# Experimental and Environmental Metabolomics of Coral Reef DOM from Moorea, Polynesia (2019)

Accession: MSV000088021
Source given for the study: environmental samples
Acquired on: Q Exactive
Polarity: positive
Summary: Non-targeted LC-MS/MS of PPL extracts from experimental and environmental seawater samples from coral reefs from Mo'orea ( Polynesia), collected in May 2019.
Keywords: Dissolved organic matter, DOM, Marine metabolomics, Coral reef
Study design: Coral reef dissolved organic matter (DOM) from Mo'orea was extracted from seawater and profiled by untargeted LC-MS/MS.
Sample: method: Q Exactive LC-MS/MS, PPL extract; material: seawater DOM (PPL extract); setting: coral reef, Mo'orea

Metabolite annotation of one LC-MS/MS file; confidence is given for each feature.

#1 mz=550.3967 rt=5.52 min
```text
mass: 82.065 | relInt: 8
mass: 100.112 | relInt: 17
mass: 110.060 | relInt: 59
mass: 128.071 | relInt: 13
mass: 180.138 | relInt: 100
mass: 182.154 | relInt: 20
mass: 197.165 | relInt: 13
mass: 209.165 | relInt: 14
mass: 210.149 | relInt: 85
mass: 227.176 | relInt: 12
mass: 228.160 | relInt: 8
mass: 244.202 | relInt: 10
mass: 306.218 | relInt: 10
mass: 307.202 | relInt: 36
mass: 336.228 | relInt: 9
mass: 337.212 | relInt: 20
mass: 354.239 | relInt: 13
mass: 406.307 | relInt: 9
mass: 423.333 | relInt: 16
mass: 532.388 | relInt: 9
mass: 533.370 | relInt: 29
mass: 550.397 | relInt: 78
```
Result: Composition C29H52N5O5+; not identified further. Confidence 0.95.
Fragment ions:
  550.397 precursor
  533.370 C29H49N4O5+ (NH3 lost)
  532.388 C29H50N5O4+ (H2O lost)
  423.333 C23H43N4O3+
  406.307 C23H40N3O3+
  354.239 C18H32N3O4+
  337.212 C18H29N2O4+
  336.228 C18H30N3O3+
  307.202 C17H27N2O3+
  306.218 C17H28N3O2+
  244.202 C12H26N3O2+
  228.160 C12H22NO3+
  227.176 C12H23N2O2+
  210.149 C12H20NO2+
  209.165 C12H21N2O+
  197.165 C11H21N2O+
  182.154 C11H20NO+
  180.138 C11H18NO+
  128.071 C6H10NO2+
  110.060 C6H8NO+
  100.112 C6H14N+
  82.065 C5H8N+

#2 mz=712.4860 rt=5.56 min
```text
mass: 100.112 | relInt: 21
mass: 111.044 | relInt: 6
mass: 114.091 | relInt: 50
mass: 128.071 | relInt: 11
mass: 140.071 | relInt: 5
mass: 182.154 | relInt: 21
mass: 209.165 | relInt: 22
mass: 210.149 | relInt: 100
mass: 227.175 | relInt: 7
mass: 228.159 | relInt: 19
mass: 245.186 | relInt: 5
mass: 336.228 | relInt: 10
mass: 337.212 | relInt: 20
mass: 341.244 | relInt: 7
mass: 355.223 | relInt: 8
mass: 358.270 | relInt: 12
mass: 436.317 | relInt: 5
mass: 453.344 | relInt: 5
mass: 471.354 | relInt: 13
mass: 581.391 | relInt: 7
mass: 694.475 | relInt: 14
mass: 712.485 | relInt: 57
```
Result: Ion C36H66N5O9+, likely [M+H]+ of C36H65N5O9; structure open. Likely class: Fatty Acyls. Confidence 0.98.
Fragment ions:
  712.485 precursor
  694.475 C36H64N5O8+ (H2O lost)
  581.391 C30H53N4O7+
  471.354 C24H47N4O5+
  436.317 C24H42N3O4+
  358.270 C18H36N3O4+
  355.223 C18H31N2O5+
  341.244 C18H33N2O4+
  337.212 C18H29N2O4+
  336.228 C18H30N3O3+
  245.186 C12H25N2O3+
  228.159 C12H22NO3+
  227.175 C12H23N2O2+
  210.149 C12H20NO2+
  209.165 C12H21N2O+
  182.154 C11H20NO+
  140.071 C7H10NO2+
  128.071 C6H10NO2+
  114.091 C6H12NO+
  111.044 C6H7O2+
  100.112 C6H14N+
Ranked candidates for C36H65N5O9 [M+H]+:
  0.44 O=C(O)CCCCCNC(=O)CCCCCNC(=O)CCCCCNC(=O)CCCCCNC(=O)CCCCCNC(=O)CCCCC(=O)O
  0.56 other

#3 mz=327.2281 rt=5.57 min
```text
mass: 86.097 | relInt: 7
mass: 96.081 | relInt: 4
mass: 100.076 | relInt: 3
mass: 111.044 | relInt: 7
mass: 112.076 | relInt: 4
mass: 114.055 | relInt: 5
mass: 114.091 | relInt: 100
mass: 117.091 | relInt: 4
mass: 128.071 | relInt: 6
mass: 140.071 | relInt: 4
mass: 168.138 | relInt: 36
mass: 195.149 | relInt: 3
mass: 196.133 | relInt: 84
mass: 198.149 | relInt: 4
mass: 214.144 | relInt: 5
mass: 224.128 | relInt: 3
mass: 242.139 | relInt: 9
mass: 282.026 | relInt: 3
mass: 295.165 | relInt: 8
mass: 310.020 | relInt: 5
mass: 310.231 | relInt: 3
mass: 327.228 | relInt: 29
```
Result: Composition C17H31N2O4+; not identified further. Confidence 1.00.
Fragment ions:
  327.228 precursor
  242.139 C12H20NO4+ (C5H11N lost)
  214.144 C11H20NO3+
  196.133 C11H18NO2+
  168.138 C10H18NO+
  140.071 C7H10NO2+
  128.071 C6H10NO2+
  114.091 C6H12NO+
  114.055 C5H8NO2+
  112.076 C6H10NO+
  111.044 C6H7O2+
  86.097 C5H12N+

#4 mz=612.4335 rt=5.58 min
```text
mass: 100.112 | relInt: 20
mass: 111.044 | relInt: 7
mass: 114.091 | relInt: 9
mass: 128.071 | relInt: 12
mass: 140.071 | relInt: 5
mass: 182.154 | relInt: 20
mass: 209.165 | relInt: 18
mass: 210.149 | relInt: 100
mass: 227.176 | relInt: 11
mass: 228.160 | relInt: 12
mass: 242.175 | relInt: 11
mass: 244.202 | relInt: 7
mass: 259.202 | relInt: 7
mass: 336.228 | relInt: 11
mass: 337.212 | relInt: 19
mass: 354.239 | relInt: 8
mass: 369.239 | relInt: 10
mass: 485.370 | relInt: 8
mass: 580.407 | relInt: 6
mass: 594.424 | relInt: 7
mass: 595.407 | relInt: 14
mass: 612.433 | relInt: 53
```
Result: Ion C31H58N5O7+, likely [M+H]+ of C31H57N5O7; structure open. Likely class: Fatty Acyls. Confidence 0.98.
Fragment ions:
  612.433 precursor
  595.407 C31H55N4O7+ (NH3 lost)
  594.424 C31H56N5O6+ (H2O lost)
  580.407 C30H54N5O6+ (CH4O lost)
  485.370 C25H49N4O5+
  369.239 C19H33N2O5+
  354.239 C18H32N3O4+
  337.212 C18H29N2O4+
  336.228 C18H30N3O3+
  259.202 C13H27N2O3+
  244.202 C12H26N3O2+
  242.175 C13H24NO3+
  228.160 C12H22NO3+
  227.176 C12H23N2O2+
  210.149 C12H20NO2+
  209.165 C12H21N2O+
  182.154 C11H20NO+
  140.071 C7H10NO2+
  128.071 C6H10NO2+
  114.091 C6H12NO+
  111.044 C6H7O2+
  100.112 C6H14N+

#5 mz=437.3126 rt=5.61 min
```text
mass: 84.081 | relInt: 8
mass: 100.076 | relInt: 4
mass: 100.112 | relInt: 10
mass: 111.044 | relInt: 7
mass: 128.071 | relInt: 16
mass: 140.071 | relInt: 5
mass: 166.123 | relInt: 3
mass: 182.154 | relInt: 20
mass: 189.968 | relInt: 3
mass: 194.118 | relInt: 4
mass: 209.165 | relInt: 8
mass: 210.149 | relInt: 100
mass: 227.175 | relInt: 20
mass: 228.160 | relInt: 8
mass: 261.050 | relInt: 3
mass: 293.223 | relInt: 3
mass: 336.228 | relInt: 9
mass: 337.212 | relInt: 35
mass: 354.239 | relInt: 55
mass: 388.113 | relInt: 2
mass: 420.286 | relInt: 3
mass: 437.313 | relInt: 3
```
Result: Composition C23H41N4O4+; not identified further. Confidence 0.95.
Fragment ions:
  437.313 precursor
  354.239 C18H32N3O4+ (C5H9N lost)
  337.212 C18H29N2O4+
  336.228 C18H30N3O3+
  228.160 C12H22NO3+
  227.175 C12H23N2O2+
  210.149 C12H20NO2+
  209.165 C12H21N2O+
  194.118 C11H16NO2+
  182.154 C11H20NO+
  140.071 C7H10NO2+
  128.071 C6H10NO2+
  111.044 C6H7O2+
  100.112 C6H14N+
  84.081 C5H10N+

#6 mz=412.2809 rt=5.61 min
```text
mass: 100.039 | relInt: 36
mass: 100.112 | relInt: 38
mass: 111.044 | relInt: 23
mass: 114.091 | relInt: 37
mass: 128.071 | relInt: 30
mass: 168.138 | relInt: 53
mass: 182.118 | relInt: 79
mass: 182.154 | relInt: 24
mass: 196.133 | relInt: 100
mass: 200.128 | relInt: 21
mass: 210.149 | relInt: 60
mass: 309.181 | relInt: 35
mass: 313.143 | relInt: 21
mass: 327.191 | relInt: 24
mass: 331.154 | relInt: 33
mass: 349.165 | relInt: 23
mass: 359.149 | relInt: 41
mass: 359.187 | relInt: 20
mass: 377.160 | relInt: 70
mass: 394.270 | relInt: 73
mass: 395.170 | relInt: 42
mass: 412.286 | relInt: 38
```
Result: Best ion formula, uncertain: C21H38N3O5+. Confidence 0.81.
Fragment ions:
  394.270 C21H36N3O4+ (H2O lost)
  327.191 C16H27N2O5+ (C5H11N lost)
  309.181 C16H25N2O4+
  210.149 C12H20NO2+
  200.128 C10H18NO3+
  196.133 C11H18NO2+
  182.154 C11H20NO+
  182.118 C10H16NO2+
  168.138 C10H18NO+
  128.071 C6H10NO2+
  114.091 C6H12NO+
  111.044 C6H7O2+
  100.112 C6H14N+
  100.039 C4H6NO2+

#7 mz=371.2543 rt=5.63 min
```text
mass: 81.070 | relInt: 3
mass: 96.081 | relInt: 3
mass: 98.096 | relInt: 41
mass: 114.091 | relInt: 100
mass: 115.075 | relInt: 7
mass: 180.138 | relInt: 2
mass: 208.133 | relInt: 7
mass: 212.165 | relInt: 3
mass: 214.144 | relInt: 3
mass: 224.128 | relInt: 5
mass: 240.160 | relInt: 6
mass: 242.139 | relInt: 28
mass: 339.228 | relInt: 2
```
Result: Ion C19H35N2O5+, likely [M+H]+ of C19H34N2O5; structure open. Likely class: Fatty Acyls. Confidence 0.76.
Fragment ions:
  242.139 C12H20NO4+
  240.160 C13H22NO3+
  224.128 C12H18NO3+
  208.133 C12H18NO2+
  115.075 C6H11O2+
  114.091 C6H12NO+
  98.096 C6H12N+

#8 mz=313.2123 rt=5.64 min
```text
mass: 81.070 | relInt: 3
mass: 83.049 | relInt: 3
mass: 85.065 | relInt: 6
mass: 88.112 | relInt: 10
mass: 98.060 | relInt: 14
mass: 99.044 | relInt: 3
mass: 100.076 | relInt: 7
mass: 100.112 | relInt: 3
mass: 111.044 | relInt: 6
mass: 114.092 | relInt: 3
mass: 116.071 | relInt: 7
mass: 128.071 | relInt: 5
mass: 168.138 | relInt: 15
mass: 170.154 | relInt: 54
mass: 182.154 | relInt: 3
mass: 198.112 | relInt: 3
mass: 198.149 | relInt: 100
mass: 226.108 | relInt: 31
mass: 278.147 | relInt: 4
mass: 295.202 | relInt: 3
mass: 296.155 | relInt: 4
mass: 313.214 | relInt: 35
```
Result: Ion C16H29N2O4+, likely [M+H]+ of C16H28N2O4; structure open. Confidence 0.73.
Fragment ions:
  313.214 precursor
  226.108 C11H16NO4+ (C5H13N lost)
  198.149 C11H20NO2+
  170.154 C10H20NO+
  168.138 C10H18NO+
  128.071 C6H10NO2+
  116.071 C5H10NO2+
  111.044 C6H7O2+
  100.076 C5H10NO+
  98.060 C5H8NO+
  88.112 C5H14N+
  85.065 C5H9O+

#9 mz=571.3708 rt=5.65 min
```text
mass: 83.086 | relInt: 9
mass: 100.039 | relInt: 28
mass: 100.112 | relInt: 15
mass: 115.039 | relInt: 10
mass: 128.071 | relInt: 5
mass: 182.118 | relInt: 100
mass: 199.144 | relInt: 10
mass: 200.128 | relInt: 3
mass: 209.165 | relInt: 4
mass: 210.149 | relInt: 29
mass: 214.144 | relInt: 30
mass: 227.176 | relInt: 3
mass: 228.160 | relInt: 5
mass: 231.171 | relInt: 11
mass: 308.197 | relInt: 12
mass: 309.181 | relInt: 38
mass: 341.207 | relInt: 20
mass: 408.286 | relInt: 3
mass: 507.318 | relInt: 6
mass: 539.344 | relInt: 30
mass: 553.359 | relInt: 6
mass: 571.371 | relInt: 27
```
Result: Ion C28H51N4O8+, likely [M+H]+ of C28H50N4O8; structure open. Likely class: Fatty Acyls. Confidence 0.99.
Fragment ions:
  571.371 precursor
  553.359 C28H49N4O7+ (H2O lost)
  539.344 C27H47N4O7+ (CH4O lost)
  507.318 C26H43N4O6+ (C2H8O2 lost)
  341.207 C17H29N2O5+
  309.181 C16H25N2O4+
  308.197 C16H26N3O3+
  231.171 C11H23N2O3+
  228.160 C12H22NO3+
  214.144 C11H20NO3+
  210.149 C12H20NO2+
  209.165 C12H21N2O+
  199.144 C10H19N2O2+
  182.118 C10H16NO2+
  128.071 C6H10NO2+
  115.039 C5H7O3+
  100.112 C6H14N+
  100.039 C4H6NO2+
  83.086 C6H11+
Ranked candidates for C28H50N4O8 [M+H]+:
  0.15 COC(=O)CCC(=O)NCCCCCCNC(=O)CCCCC(=O)NCCCCCCNC(=O)CCC(=O)OC (in silico)
  0.85 other

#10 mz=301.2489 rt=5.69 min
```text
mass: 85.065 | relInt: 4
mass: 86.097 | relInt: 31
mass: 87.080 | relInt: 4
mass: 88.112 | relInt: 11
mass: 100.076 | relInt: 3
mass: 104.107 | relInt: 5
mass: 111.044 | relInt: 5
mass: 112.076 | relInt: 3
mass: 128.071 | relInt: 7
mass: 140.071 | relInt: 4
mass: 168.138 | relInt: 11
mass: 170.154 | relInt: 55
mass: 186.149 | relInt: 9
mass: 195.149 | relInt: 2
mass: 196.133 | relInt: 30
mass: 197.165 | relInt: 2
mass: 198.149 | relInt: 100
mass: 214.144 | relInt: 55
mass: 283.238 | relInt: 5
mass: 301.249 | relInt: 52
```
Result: Ion C16H33N2O3+, likely [M+H]+ of C16H32N2O3; structure open. Likely class: Fatty Acyls. Confidence 0.99.
Fragment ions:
  301.249 precursor
  283.238 C16H31N2O2+ (H2O lost)
  214.144 C11H20NO3+ (C5H13N lost)
  198.149 C11H20NO2+
  186.149 C10H20NO2+
  170.154 C10H20NO+
  168.138 C10H18NO+
  128.071 C6H10NO2+
  111.044 C6H7O2+
  104.107 C5H14NO+
  88.112 C5H14N+
  87.080 C5H11O+
  86.097 C5H12N+
Ranked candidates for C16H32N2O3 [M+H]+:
  0.18 CCCCCNC(=O)CCCCC(=O)NCCCCCO (in silico)
  0.82 other

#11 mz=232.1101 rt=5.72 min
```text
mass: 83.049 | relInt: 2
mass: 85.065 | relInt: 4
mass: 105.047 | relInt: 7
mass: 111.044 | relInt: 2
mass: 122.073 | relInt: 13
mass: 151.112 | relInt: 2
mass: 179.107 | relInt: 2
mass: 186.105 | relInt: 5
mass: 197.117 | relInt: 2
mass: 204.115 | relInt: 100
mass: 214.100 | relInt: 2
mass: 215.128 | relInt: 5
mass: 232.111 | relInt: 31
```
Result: Composition C11H19ClNO2+; not identified further. Confidence 0.91.
Fragment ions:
  232.111 precursor
  204.115 C10H19ClNO+ (CO lost)
  186.105 C10H17ClN+ (CH2O2 lost)
  122.073 C5H13ClN+
  105.047 C5H10Cl+
  85.065 C5H9O+

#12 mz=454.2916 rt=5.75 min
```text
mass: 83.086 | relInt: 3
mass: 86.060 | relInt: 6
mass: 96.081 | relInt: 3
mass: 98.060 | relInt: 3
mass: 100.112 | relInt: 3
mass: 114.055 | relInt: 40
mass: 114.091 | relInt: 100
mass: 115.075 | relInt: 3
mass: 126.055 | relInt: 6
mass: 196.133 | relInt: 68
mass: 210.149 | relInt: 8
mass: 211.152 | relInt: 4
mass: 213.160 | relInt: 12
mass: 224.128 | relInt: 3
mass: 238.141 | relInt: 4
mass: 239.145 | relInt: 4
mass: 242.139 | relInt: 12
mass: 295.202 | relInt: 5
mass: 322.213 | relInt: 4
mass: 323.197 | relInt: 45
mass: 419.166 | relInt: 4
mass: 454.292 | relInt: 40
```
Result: C23H40N3O6+ fits the precursor and fragments; [M+H]+ of C23H39N3O6. Structure not assigned.
Fragment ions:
  454.292 precursor
  323.197 C17H27N2O4+
  295.202 C16H27N2O3+
  242.139 C12H20NO4+
  213.160 C11H21N2O2+
  210.149 C12H20NO2+
  196.133 C11H18NO2+
  126.055 C6H8NO2+
  114.091 C6H12NO+
  114.055 C5H8NO2+
  86.060 C4H8NO+

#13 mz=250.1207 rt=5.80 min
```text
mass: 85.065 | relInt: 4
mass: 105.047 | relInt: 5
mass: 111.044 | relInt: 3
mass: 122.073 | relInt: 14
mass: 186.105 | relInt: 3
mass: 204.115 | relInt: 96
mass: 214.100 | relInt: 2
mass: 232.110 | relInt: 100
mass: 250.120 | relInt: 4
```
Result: Ion C11H21ClNO3+, likely [M+H]+ of C11H20ClNO3; structure open. Likely class: Fatty Acyls. Confidence 0.97.
Fragment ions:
  250.120 precursor
  232.110 C11H19ClNO2+ (H2O lost)
  204.115 C10H19ClNO+ (CH2O2 lost)
  122.073 C5H13ClN+
  105.047 C5H10Cl+
Ranked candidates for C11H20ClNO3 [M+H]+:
  0.21 O=C(O)CCCCC(=O)NCCCCCCl (in silico)
  0.79 other

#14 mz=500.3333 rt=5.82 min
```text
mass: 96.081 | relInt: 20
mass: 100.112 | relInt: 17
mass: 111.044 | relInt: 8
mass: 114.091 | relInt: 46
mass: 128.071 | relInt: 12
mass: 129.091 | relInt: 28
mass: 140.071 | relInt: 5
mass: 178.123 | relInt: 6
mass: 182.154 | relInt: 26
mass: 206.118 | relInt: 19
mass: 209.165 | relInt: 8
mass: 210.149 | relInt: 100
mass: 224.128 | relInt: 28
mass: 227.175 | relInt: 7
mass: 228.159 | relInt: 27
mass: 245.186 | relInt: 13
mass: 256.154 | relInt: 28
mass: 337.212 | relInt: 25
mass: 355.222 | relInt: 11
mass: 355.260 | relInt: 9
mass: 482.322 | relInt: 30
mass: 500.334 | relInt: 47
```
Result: Ion C25H46N3O7+, likely [M+H]+ of C25H45N3O7; structure open. Confidence 0.98.
Fragment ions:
  500.334 precursor
  482.322 C25H44N3O6+ (H2O lost)
  355.260 C19H35N2O4+
  355.222 C18H31N2O5+
  337.212 C18H29N2O4+
  256.154 C13H22NO4+
  245.186 C12H25N2O3+
  228.159 C12H22NO3+
  227.175 C12H23N2O2+
  224.128 C12H18NO3+
  210.149 C12H20NO2+
  209.165 C12H21N2O+
  206.118 C12H16NO2+
  182.154 C11H20NO+
  178.123 C11H16NO+
  140.071 C7H10NO2+
  129.091 C7H13O2+
  128.071 C6H10NO2+
  114.091 C6H12NO+
  111.044 C6H7O2+
  100.112 C6H14N+
  96.081 C6H10N+

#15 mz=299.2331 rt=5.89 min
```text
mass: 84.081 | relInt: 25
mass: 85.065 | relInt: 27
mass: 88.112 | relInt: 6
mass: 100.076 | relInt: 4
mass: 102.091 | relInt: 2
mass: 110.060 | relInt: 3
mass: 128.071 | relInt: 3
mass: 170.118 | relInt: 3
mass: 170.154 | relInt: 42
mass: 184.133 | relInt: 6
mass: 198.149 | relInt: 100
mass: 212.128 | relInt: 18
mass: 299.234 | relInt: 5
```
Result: Ion C16H31N2O3+, likely [M+H]+ of C16H30N2O3; structure open. Confidence 0.92.
Fragment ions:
  299.234 precursor
  212.128 C11H18NO3+ (C5H13N lost)
  198.149 C11H20NO2+
  184.133 C10H18NO2+
  170.154 C10H20NO+
  88.112 C5H14N+
  85.065 C5H9O+
  84.081 C5H10N+

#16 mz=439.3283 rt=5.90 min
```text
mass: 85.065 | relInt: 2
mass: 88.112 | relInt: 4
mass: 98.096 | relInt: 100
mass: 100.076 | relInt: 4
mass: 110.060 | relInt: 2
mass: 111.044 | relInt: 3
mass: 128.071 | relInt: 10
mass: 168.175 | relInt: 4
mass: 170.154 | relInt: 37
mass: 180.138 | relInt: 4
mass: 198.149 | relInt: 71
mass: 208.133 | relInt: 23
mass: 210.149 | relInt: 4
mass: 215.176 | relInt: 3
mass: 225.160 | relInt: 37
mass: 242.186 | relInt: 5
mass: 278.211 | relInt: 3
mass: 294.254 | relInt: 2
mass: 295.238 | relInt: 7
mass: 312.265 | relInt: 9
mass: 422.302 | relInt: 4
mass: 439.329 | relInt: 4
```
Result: Composition C23H43N4O4+; not identified further. Confidence 0.95.
Fragment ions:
  439.329 precursor
  422.302 C23H40N3O4+ (NH3 lost)
  312.265 C17H34N3O2+
  295.238 C17H31N2O2+
  242.186 C12H24N3O2+
  225.160 C12H21N2O2+
  208.133 C12H18NO2+
  198.149 C11H20NO2+
  170.154 C10H20NO+
  128.071 C6H10NO2+
  100.076 C5H10NO+
  98.096 C6H12N+
  88.112 C5H14N+

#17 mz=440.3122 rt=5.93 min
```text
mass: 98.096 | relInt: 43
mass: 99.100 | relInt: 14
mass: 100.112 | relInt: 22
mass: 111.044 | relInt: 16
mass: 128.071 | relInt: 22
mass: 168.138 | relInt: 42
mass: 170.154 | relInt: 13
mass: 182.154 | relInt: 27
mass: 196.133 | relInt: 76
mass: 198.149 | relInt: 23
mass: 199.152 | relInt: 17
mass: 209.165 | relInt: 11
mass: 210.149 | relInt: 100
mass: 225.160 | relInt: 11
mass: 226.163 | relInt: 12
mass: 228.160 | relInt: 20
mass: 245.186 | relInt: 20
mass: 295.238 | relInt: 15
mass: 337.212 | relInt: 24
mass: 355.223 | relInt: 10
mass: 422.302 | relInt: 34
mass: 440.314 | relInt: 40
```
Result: Best ion formula, uncertain: C23H42N3O5+. Confidence 0.84.
Fragment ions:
  440.314 precursor
  422.302 C23H40N3O4+ (H2O lost)
  355.223 C18H31N2O5+ (C5H11N lost)
  337.212 C18H29N2O4+
  295.238 C17H31N2O2+
  245.186 C12H25N2O3+
  228.160 C12H22NO3+
  225.160 C12H21N2O2+
  210.149 C12H20NO2+
  209.165 C12H21N2O+
  198.149 C11H20NO2+
  196.133 C11H18NO2+
  182.154 C11H20NO+
  170.154 C10H20NO+
  168.138 C10H18NO+
  128.071 C6H10NO2+
  111.044 C6H7O2+
  100.112 C6H14N+
  98.096 C6H12N+

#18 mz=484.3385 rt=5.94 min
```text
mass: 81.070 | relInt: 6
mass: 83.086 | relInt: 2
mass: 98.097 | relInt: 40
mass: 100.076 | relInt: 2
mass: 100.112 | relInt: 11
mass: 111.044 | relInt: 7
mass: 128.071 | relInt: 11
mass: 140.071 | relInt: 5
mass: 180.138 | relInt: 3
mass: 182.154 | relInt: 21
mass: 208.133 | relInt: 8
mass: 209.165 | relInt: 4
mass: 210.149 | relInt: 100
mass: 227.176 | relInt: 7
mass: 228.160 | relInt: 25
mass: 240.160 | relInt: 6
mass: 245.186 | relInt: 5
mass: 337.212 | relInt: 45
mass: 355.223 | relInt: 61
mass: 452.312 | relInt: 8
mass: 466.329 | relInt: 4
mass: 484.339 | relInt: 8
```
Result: Best ion formula, uncertain: C25H46N3O6+. Confidence 0.73.
Fragment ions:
  484.339 precursor
  452.312 C24H42N3O5+ (CH4O lost)
  355.223 C18H31N2O5+
  337.212 C18H29N2O4+
  245.186 C12H25N2O3+
  240.160 C13H22NO3+
  228.160 C12H22NO3+
  227.176 C12H23N2O2+
  210.149 C12H20NO2+
  209.165 C12H21N2O+
  208.133 C12H18NO2+
  182.154 C11H20NO+
  140.071 C7H10NO2+
  128.071 C6H10NO2+
  111.044 C6H7O2+
  100.112 C6H14N+
  98.097 C6H12N+
  81.070 C6H9+

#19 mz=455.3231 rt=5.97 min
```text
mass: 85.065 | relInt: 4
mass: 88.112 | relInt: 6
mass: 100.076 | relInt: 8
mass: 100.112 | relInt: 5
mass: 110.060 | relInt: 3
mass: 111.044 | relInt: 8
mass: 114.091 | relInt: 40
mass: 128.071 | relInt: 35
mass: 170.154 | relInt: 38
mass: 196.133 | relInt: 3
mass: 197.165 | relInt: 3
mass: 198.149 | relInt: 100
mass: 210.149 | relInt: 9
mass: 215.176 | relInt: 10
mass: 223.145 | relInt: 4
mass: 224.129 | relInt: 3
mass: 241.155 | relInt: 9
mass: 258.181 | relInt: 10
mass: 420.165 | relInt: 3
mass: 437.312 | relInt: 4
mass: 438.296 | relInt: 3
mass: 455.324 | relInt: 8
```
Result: Best ion formula, uncertain: C23H43N4O5+. Confidence 0.52.
Fragment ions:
  455.324 precursor
  437.312 C23H41N4O4+ (H2O lost)
  258.181 C12H24N3O3+
  241.155 C12H21N2O3+
  215.176 C11H23N2O2+
  210.149 C12H20NO2+
  198.149 C11H20NO2+
  170.154 C10H20NO+
  128.071 C6H10NO2+
  114.091 C6H12NO+
  111.044 C6H7O2+
  100.112 C6H14N+
  100.076 C5H10NO+
  88.112 C5H14N+
  85.065 C5H9O+

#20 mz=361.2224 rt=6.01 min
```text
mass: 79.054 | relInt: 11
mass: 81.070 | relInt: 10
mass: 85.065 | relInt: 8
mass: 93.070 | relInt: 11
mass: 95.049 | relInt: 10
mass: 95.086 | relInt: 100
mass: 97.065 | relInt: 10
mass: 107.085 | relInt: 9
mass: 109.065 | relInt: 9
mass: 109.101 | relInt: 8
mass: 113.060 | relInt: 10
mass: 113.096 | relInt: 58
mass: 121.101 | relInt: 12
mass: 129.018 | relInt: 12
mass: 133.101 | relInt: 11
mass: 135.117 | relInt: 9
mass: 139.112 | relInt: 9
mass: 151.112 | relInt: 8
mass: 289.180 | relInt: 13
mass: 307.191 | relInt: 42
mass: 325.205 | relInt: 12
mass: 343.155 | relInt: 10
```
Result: Ion C18H33O7+, likely [M+H]+ of C18H32O7; structure open. Confidence 0.85.
Fragment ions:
  307.191 C18H27O4+ (3 H2O lost)
  289.180 C18H25O3+ (H8O4 lost)
  151.112 C10H15O+
  139.112 C9H15O+
  135.117 C10H15+
  133.101 C10H13+
  129.018 C5H5O4+
  121.101 C9H13+
  113.096 C7H13O+
  113.060 C6H9O2+
  109.101 C8H13+
  109.065 C7H9O+
  107.085 C8H11+
  97.065 C6H9O+
  95.086 C7H11+
  95.049 C6H7O+
  93.070 C7H9+
  85.065 C5H9O+
  81.070 C6H9+
  79.054 C6H7+

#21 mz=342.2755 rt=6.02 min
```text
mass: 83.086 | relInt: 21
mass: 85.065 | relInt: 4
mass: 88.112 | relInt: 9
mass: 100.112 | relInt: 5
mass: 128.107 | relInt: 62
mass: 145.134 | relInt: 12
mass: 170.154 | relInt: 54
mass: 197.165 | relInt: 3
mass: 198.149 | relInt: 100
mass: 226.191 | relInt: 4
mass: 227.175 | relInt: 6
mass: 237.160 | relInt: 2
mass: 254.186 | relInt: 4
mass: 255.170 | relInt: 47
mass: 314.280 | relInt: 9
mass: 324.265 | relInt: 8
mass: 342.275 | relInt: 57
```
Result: Ion C18H36N3O3+, likely [M+H]+ of C18H35N3O3; structure open. Confidence 0.90.
Fragment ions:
  342.275 precursor
  324.265 C18H34N3O2+ (H2O lost)
  314.280 C17H36N3O2+ (CO lost)
  255.170 C13H23N2O3+ (C5H13N lost)
  227.175 C12H23N2O2+
  198.149 C11H20NO2+
  170.154 C10H20NO+
  145.134 C7H17N2O+
  128.107 C7H14NO+
  100.112 C6H14N+
  88.112 C5H14N+
  83.086 C6H11+

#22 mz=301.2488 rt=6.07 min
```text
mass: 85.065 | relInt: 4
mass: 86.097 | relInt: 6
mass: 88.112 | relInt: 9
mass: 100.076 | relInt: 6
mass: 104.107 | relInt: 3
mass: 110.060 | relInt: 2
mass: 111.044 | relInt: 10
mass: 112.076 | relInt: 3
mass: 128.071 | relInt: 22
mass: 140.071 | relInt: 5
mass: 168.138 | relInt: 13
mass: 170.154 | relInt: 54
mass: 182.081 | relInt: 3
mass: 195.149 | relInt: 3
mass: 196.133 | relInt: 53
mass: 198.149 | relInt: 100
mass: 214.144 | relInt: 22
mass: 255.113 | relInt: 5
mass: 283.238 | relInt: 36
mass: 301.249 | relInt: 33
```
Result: Ion C16H33N2O3+, likely [M+H]+ of C16H32N2O3; structure open. Likely class: Fatty Acyls. Confidence 0.97.
Fragment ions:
  301.249 precursor
  283.238 C16H31N2O2+ (H2O lost)
  214.144 C11H20NO3+ (C5H13N lost)
  198.149 C11H20NO2+
  170.154 C10H20NO+
  168.138 C10H18NO+
  140.071 C7H10NO2+
  128.071 C6H10NO2+
  111.044 C6H7O2+
  100.076 C5H10NO+
  88.112 C5H14N+
  86.097 C5H12N+
  85.065 C5H9O+
Ranked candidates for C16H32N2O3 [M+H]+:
  0.18 CCCCCNC(=O)CCCCC(=O)NCCCCCO (in silico)
  0.82 other

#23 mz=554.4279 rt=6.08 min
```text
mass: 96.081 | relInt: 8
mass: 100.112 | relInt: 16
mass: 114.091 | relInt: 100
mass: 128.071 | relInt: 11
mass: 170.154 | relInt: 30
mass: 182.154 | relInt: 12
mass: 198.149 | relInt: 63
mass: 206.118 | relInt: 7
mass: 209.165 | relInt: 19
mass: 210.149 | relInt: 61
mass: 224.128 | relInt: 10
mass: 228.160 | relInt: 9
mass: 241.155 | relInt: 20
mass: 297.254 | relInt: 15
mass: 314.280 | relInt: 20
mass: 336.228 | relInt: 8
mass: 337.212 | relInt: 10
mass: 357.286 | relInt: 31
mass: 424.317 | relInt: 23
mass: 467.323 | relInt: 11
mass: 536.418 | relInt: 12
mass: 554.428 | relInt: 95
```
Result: Ion C29H56N5O5+, likely [M+H]+ of C29H55N5O5; structure open. Confidence 0.99.
Fragment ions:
  554.428 precursor
  536.418 C29H54N5O4+ (H2O lost)
  467.323 C24H43N4O5+ (C5H13N lost)
  424.317 C23H42N3O4+
  357.286 C18H37N4O3+
  337.212 C18H29N2O4+
  336.228 C18H30N3O3+
  314.280 C17H36N3O2+
  297.254 C17H33N2O2+
  241.155 C12H21N2O3+
  228.160 C12H22NO3+
  224.128 C12H18NO3+
  210.149 C12H20NO2+
  209.165 C12H21N2O+
  206.118 C12H16NO2+
  198.149 C11H20NO2+
  182.154 C11H20NO+
  170.154 C10H20NO+
  128.071 C6H10NO2+
  114.091 C6H12NO+
  100.112 C6H14N+
  96.081 C6H10N+

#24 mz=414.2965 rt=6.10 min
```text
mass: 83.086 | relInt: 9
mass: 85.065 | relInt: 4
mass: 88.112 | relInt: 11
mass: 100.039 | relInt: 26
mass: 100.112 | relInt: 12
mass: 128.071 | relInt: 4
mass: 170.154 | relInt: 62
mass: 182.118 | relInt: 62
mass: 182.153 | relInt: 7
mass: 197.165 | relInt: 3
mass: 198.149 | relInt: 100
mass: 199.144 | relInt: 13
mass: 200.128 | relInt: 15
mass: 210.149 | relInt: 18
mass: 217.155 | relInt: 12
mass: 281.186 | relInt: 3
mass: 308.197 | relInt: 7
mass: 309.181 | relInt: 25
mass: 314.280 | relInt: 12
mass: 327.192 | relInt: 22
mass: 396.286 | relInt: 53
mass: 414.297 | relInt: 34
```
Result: Ion C21H40N3O5+, likely [M+H]+ of C21H39N3O5; structure open. Likely class: Fatty Acyls. Confidence 0.99.
Fragment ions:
  414.297 precursor
  396.286 C21H38N3O4+ (H2O lost)
  327.192 C16H27N2O5+ (C5H13N lost)
  314.280 C17H36N3O2+
  217.155 C10H21N2O3+
  210.149 C12H20NO2+
  200.128 C10H18NO3+
  199.144 C10H19N2O2+
  198.149 C11H20NO2+
  182.118 C10H16NO2+
  170.154 C10H20NO+
  100.112 C6H14N+
  100.039 C4H6NO2+
  88.112 C5H14N+
  85.065 C5H9O+
  83.086 C6H11+

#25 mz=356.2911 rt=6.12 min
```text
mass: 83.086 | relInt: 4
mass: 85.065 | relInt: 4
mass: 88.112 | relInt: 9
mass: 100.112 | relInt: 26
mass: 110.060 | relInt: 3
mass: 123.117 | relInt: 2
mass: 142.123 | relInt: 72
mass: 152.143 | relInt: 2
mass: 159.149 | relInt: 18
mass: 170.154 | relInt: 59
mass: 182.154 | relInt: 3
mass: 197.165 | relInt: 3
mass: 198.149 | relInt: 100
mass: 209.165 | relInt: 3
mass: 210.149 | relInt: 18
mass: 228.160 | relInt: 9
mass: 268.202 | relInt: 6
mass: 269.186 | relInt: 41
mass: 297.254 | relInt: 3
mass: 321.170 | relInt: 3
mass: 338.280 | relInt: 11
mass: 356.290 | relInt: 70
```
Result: Ion C19H38N3O3+, likely [M+H]+ of C19H37N3O3; structure open. Confidence 0.97.
Fragment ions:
  356.290 precursor
  338.280 C19H36N3O2+ (H2O lost)
  269.186 C14H25N2O3+ (C5H13N lost)
  268.202 C14H26N3O2+ (C5H12O lost)
  228.160 C12H22NO3+
  210.149 C12H20NO2+
  198.149 C11H20NO2+
  170.154 C10H20NO+
  159.149 C8H19N2O+
  142.123 C8H16NO+
  100.112 C6H14N+
  88.112 C5H14N+
